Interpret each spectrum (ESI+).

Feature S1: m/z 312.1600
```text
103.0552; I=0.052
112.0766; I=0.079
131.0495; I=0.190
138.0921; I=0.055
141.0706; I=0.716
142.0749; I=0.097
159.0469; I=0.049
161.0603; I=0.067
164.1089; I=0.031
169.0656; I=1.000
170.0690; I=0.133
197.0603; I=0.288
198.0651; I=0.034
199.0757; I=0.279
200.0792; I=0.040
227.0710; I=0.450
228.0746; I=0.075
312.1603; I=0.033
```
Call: Ion formula C19H22NO3+; adduct and structure open. tR 6.2 min.
Peak assignments: 103.0552 C8H7+ | 112.0766 C6H10NO+ | 131.0495 C9H7O+ | 138.0921 C8H12NO+ | 141.0706 C11H9+ | 161.0603 C10H9O2+ | 169.0656 C12H9O+ | 197.0603 C13H9O2+ | 199.0757 C13H11O2+ | 227.0710 C14H11O3+ | 312.1603 C19H22NO3+ precursor

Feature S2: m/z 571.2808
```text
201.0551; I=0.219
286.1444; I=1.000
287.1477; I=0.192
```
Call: Ion formula C34H39N2O6+; adduct and structure open. tR 5.6 min.
Peak assignments: 201.0551 C12H9O3+ | 286.1444 C17H20NO3+

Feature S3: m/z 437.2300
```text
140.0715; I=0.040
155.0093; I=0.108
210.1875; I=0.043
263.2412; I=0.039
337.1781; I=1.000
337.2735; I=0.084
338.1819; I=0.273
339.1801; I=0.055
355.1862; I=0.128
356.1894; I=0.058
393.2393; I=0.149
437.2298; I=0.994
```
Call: C25H34NaO5+; most likely C25H34O5 as [M+Na]+. No structure assigned. Class: Prenol lipids. Another ion of the same compound would help confirm this. tR 6.9 min.
Peak assignments: 337.1781 C20H26NaO3+ | 437.2298 C25H34NaO5+ precursor

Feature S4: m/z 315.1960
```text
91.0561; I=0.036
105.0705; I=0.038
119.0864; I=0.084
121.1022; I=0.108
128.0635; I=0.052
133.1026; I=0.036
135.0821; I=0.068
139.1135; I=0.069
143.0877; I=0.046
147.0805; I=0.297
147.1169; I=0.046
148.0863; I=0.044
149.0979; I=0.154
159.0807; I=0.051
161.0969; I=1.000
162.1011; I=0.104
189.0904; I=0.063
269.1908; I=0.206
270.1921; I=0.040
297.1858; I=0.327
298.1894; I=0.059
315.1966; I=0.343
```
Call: Ion formula C20H27O3+; adduct and structure open. tR 5.2 min.
Peak assignments: 119.0864 C9H11+ | 121.1022 C9H13+ | 135.0821 C9H11O+ | 139.1135 C9H15O+ | 147.0805 C10H11O+ | 147.1169 C11H15+ | 149.0979 C10H13O+ | 159.0807 C11H11O+ | 161.0969 C11H13O+ | 269.1908 C19H25O+ | 297.1858 C20H25O2+ | 315.1966 C20H27O3+ precursor

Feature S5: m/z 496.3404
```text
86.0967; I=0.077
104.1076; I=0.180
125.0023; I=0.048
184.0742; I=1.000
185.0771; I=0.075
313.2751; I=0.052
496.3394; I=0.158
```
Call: Fragments are those of a lysophosphatidylcholine. Mass fits LPC 16:0, C24H50NO7P, as [M+H]+. Branching and the place of the chain on the backbone are not determined. tR 6.6 min.
Peak assignments: 86.0967 C5H12N+ | 104.1076 C5H14NO+ | 184.0742 C5H15NO4P+ | 313.2751 C19H37O3+ | 496.3394 C24H51NO7P+ precursor

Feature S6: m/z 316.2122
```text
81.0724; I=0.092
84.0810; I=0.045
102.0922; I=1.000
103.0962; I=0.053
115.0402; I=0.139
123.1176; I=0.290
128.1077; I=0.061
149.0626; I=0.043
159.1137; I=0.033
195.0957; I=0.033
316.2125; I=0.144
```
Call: C16H30NO5+; most likely C16H29NO5 as [M+H]+. No structure assigned. Class: Fatty Acyls. tR 2.7 min.
Possible structures for C16H29NO5 [M+H]+ (probability): COC(=O)CCC(=O)OCCN1C(C)(C)CC(O)CC1(C)C (0.11) | CC1(C)CC(OC(=O)CCCC(=O)O)CC(C)(C)N1CCO (in silico) (0.03) | COC(=O)CCC(=O)OC1CC(C)(C)N(CCO)C(C)(C)C1 (in silico) (0.03) | something else (0.83)
Peak assignments: 84.0810 C5H10N+ | 102.0922 C5H12NO+ | 115.0402 C5H7O3+ | 123.1176 C9H15+ | 128.1077 C7H14NO+ | 316.2125 C16H30NO5+ precursor

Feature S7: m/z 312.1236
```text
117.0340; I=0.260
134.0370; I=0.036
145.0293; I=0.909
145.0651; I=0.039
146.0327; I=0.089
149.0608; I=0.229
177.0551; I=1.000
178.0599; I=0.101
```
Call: Ion formula C18H18NO4+; adduct and structure open. tR 3.5 min.
Peak assignments: 117.0340 C8H5O+ | 145.0293 C9H5O2+ | 149.0608 C9H9O2+ | 177.0551 C10H9O3+

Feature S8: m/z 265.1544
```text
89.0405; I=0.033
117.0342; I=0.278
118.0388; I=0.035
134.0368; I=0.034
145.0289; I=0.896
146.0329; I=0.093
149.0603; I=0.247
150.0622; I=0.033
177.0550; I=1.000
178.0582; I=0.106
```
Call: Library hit: Feruloylputrescine; C14H20N2O3; [M+H]+; c1cc(O)c(OC)cc1C=CC(=O)NCCCCN. tR 2.5 min.
Peak assignments: 117.0342 C8H5O+ | 145.0289 C9H5O2+ | 149.0603 C9H9O2+ from *C=Cc1ccc(O)c(OC)c1 | 177.0550 C10H9O3+ feruloyl acylium

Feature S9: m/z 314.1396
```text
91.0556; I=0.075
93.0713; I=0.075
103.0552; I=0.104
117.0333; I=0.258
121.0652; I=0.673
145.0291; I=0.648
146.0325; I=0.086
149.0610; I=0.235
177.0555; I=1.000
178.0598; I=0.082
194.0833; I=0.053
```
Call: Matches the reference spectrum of feruloyltyramine. Formula C18H19NO4, ion [M+H]+, structure c1cc(C=CC(=O)NCCc2ccc(O)cc2)cc(OC)c1O. tR 3.9 min.
Peak assignments: 91.0556 C7H7+ benzyl/tropylium | 93.0713 C7H9+ | 103.0552 C8H7+ | 117.0333 C8H5O+ | 121.0652 C8H9O+ from *CCc1ccc(O)cc1 | 145.0291 C9H5O2+ | 149.0610 C9H9O2+ from *C=Cc1ccc(O)c(OC)c1 | 177.0555 C10H9O3+ feruloyl acylium | 194.0833 C10H12NO3+ from *NC(=O)C=Cc1ccc(O)c(OC)c1

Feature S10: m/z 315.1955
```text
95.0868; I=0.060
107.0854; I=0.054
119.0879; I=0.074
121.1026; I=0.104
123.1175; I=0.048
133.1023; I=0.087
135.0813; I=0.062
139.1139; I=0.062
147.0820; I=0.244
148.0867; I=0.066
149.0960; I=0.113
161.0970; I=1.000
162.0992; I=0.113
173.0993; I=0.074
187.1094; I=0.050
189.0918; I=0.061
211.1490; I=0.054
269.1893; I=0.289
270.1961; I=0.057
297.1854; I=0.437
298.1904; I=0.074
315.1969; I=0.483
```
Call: Ion formula C20H27O3+; adduct and structure open. tR 6.8 min.
Peak assignments: 95.0868 C7H11+ | 107.0854 C8H11+ | 121.1026 C9H13+ | 123.1175 C9H15+ | 133.1023 C10H13+ | 135.0813 C9H11O+ | 147.0820 C10H11O+ | 149.0960 C10H13O+ | 161.0970 C11H13O+ | 189.0918 C12H13O2+ | 211.1490 C16H19+ | 297.1854 C20H25O2+ | 315.1969 C20H27O3+ precursor

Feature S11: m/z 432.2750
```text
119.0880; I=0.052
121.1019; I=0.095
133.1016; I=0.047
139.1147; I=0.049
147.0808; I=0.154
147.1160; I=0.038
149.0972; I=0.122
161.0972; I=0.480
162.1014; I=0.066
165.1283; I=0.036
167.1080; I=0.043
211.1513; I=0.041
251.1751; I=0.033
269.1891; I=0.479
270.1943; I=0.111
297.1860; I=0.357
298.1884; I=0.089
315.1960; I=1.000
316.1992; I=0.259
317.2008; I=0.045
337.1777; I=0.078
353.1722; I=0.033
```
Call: C25H38NO5+; most likely C25H34O5 as [M+NH4]+. No structure assigned. Class: Prenol lipids. tR 7.0 min.
Peak assignments: 121.1019 C9H13+ | 133.1016 C10H13+ | 147.0808 C10H11O+ | 149.0972 C10H13O+ | 161.0972 C11H13O+ | 167.1080 C10H15O2+ | 297.1860 C20H25O2+ | 315.1960 C20H27O3+

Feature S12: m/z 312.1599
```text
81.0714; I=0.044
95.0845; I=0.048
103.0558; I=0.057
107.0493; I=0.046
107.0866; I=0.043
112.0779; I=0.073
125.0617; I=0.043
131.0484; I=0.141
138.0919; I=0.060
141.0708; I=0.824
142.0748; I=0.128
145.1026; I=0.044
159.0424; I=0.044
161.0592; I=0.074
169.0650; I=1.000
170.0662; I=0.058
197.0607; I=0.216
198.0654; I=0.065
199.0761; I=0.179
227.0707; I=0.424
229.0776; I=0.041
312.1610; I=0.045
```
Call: Ion formula C19H22NO3+; adduct and structure open. Class: Benzodioxoles. tR 6.1 min.
Peak assignments: 103.0558 C8H7+ | 107.0493 C7H7O+ | 107.0866 C8H11+ | 138.0919 C8H12NO+ | 141.0708 C11H9+ | 145.1026 C11H13+ | 169.0650 C12H9O+ | 197.0607 C13H9O2+ | 199.0761 C13H11O2+ | 227.0707 C14H11O3+ | 312.1610 C19H22NO3+ precursor

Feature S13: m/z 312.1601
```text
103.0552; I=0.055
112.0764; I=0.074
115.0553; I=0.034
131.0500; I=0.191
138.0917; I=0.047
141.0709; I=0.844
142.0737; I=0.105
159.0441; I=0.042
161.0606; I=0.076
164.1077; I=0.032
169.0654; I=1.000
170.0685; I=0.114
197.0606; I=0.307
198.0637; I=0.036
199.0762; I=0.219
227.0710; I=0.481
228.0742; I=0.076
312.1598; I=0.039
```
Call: Ion formula C19H22NO3+; adduct and structure open. tR 6.1 min.
Peak assignments: 103.0552 C8H7+ | 112.0764 C6H10NO+ | 131.0500 C9H7O+ | 138.0917 C8H12NO+ | 141.0709 C11H9+ | 159.0441 C10H7O2+ | 161.0606 C10H9O2+ | 169.0654 C12H9O+ | 197.0606 C13H9O2+ | 199.0762 C13H11O2+ | 227.0710 C14H11O3+ | 312.1598 C19H22NO3+ precursor

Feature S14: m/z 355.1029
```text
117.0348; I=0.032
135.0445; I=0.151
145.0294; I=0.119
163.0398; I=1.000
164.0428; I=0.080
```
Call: Neutral formula C16H18O9 ([M+H]+); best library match Chlorogenic Acid, SMILES c1(O)ccc(C=CC(=O)OC2CC(O)(C(=O)O)CC(O)C2O)cc1O. The isomer Cryptochlorogenic acid (O=C(C=Cc1ccc(O)c(O)c1)OC1C(O)CC(O)(C(=O)O)CC1O) fits about as well. tR 2.6 min.
Peak assignments: 117.0348 C8H5O+ | 135.0445 C8H7O2+ | 145.0294 C9H5O2+ | 163.0398 C9H7O3+

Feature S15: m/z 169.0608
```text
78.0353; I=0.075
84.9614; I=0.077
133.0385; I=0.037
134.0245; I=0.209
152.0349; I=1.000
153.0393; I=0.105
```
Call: Ion formula C7H9N2O3+; adduct and structure open. tR 1.7 min.
Possible structures for C7H8N2O3 [M+H]+ (probability): 3-hydrazinyl-4-hydroxybenzoic acid, NNc1cc(C(=O)O)ccc1O (0.16) | 5-hydrazinyl-2-hydroxybenzoic acid, NNc1ccc(O)c(C(=O)O)c1 (0.05) | NNc1c(O)cccc1C(=O)O (in silico) (0.04) | 3-hydrazinyl-2-hydroxybenzoic acid, NNc1cccc(C(=O)O)c1O (0.04) | something else (0.71)
Peak assignments: 134.0245 C7H4NO2+ | 152.0349 C7H6NO3+

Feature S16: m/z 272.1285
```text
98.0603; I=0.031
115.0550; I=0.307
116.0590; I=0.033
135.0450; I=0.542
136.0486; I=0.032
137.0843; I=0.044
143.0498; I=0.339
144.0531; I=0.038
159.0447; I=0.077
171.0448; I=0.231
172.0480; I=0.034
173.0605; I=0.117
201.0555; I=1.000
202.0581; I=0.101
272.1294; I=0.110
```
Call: Putatively Piperyline (C16H17NO3, [M+H]+): O=C(C=CC=Cc1ccc2c(c1)OCO2)N1CCCC1. tR 5.2 min.
Peak assignments: 98.0603 C5H8NO+ from *C(=O)N1CCCC1 | 115.0550 C9H7+ | 135.0450 C8H7O2+ | 143.0498 C10H7O+ | 159.0447 C10H7O2+ | 171.0448 C11H7O2+ | 173.0605 C11H9O2+ from *C=CC=Cc1ccc2c(c1)OCO2 | 201.0555 C12H9O3+ from *C(=O)C=CC=Cc1ccc2c(c1)OCO2 | 272.1294 C16H18NO3+ precursor

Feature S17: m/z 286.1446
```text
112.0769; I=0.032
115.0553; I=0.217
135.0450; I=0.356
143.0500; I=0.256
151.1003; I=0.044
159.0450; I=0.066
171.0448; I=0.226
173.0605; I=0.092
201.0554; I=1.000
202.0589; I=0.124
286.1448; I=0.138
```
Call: C17H19NO3, seen as [M+H]+. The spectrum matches Piperine, O=C(C=CC=Cc1ccc2c(c1)OCO2)N1CCCCC1 (MSI level 2). tR 5.6 min.
Peak assignments: 112.0769 C6H10NO+ from *C(=O)N1CCCCC1 | 115.0553 C9H7+ | 135.0450 C8H7O2+ | 143.0500 C10H7O+ | 159.0450 C10H7O2+ | 171.0448 C11H7O2+ | 173.0605 C11H9O2+ from *C=CC=Cc1ccc2c(c1)OCO2 | 201.0554 C12H9O3+ from *C(=O)C=CC=Cc1ccc2c(c1)OCO2 | 286.1448 C17H20NO3+ precursor

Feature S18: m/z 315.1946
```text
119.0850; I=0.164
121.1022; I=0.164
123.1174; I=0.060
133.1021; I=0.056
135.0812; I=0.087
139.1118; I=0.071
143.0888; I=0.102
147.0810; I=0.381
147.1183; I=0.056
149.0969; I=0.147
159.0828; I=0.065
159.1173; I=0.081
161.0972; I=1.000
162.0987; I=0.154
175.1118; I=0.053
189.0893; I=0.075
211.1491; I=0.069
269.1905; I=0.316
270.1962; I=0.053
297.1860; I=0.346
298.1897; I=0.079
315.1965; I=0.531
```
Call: Ion formula C20H27O3+; adduct and structure open. tR 6.8 min.
Peak assignments: 121.1022 C9H13+ | 123.1174 C9H15+ | 133.1021 C10H13+ | 135.0812 C9H11O+ | 139.1118 C9H15O+ | 147.0810 C10H11O+ | 147.1183 C11H15+ | 149.0969 C10H13O+ | 159.1173 C12H15+ | 161.0972 C11H13O+ | 211.1491 C16H19+ | 269.1905 C19H25O+ | 297.1860 C20H25O2+ | 315.1965 C20H27O3+ precursor

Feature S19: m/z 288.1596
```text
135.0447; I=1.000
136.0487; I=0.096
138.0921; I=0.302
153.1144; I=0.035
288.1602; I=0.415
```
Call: Putatively Piperanine (C17H21NO3, [M+H]+): C(=CCCc1ccc2c(c1)OCO2)C(=O)N1CCCCC1. tR 5.5 min.
Peak assignments: 135.0447 C8H7O2+ methylenedioxybenzyl or methoxybenzoyl | 138.0921 C8H12NO+ from *C=CC(=O)N1CCCCC1 | 288.1602 C17H22NO3+ precursor

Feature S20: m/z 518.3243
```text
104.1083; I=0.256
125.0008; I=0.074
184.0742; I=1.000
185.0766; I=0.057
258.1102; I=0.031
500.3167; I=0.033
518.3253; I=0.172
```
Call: lysophosphatidylcholine; LPC 18:3; C26H48NO7P; [M+H]+. Double-bond position and branching are not determined. tR 6.1 min.
Peak assignments: 104.1083 C5H14NO+ | 125.0008 C2H6O4P+ | 184.0742 C5H15NO4P+ | 518.3253 C26H49NO7P+ precursor

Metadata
Source given for the study: food metagenome
Mass spectrometer: maXis
Preparation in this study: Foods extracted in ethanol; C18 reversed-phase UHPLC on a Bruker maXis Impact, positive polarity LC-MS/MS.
Sample metadata: dose: 1x dilution; material: food; method: C18 RP-UHPLC, positive mode, maXis Impact; extract: ethanol
Study: FOOD Project - Plate 1
